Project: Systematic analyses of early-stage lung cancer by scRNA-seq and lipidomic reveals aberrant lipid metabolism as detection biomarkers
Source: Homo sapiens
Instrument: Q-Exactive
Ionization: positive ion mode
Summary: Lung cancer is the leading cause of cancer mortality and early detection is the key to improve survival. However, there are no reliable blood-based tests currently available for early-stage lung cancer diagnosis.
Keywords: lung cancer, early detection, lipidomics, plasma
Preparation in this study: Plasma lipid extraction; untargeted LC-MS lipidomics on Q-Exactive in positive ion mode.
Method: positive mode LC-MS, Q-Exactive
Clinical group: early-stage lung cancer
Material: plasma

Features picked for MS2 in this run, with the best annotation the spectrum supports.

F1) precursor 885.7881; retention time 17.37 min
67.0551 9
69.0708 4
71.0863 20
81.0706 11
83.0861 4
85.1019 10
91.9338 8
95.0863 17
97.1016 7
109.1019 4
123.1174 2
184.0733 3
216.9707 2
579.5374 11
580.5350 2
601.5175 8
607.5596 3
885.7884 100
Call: Likely formula C55H106O6 ([M+Na]+, ion C55H106NaO6+). Likely class: Glycerolipids.
Fragment ions: 885.7884 C55H106NaO6+ precursor | 601.5175 C37H70NaO4+ | 123.1174 C9H15+ | 109.1019 C8H13+ | 97.1016 C7H13+ | 95.0863 C7H11+ | 85.1019 C6H13+ | 83.0861 C6H11+ | 81.0706 C6H9+ | 71.0863 C5H11+ | 69.0708 C5H9+ | 67.0551 C5H7+

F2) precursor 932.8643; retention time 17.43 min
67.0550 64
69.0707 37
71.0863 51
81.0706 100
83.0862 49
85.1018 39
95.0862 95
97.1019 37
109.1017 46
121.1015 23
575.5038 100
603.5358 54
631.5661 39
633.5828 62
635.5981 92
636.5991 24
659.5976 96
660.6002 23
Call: The ion is C59H114NO6+. Likely class: Glycerolipids.
Fragment ions: 659.5976 C43H79O4+ | 635.5981 C41H79O4+ | 633.5828 C41H77O4+ | 631.5661 C41H75O4+ | 603.5358 C39H71O4+ | 575.5038 C37H67O4+ | 121.1015 C9H13+ | 109.1017 C8H13+ | 97.1019 C7H13+ | 95.0862 C7H11+ | 85.1018 C6H13+ | 83.0862 C6H11+ | 81.0706 C6H9+ | 71.0863 C5H11+ | 69.0707 C5H9+ | 67.0550 C5H7+

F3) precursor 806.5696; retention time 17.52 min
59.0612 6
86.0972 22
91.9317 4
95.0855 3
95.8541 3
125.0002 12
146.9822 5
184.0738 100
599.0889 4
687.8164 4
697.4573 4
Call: [M+H]+ of PC 38:6, C46H80NO8P.
Fragment ions: 184.0738 C5H15NO4P+ | 125.0002 C2H6O4P+ | 86.0972 C5H12N+

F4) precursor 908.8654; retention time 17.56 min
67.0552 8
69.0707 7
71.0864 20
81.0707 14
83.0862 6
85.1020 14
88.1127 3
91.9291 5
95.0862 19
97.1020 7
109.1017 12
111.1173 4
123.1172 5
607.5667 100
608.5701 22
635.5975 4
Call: triacylglycerol; TG 54:0; C57H110O6; [M+NH4]+.
Fragment ions: 635.5975 C41H79O4+ | 607.5667 C39H75O4+ | 123.1172 C9H15+ | 111.1173 C8H15+ | 109.1017 C8H13+ | 97.1020 C7H13+ | 95.0862 C7H11+ | 85.1020 C6H13+ | 83.0862 C6H11+ | 81.0707 C6H9+ | 71.0864 C5H11+ | 69.0707 C5H9+ | 67.0552 C5H7+

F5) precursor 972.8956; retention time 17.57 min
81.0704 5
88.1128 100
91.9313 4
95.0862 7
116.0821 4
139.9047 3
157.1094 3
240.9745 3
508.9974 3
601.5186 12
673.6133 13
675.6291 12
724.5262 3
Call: The ion is C62H118NO6+. Likely class: Glycerolipids.
Fragment ions: 675.6291 C44H83O4+ | 673.6133 C44H81O4+ | 601.5186 C39H69O4+ | 95.0862 C7H11+ | 81.0704 C6H9+
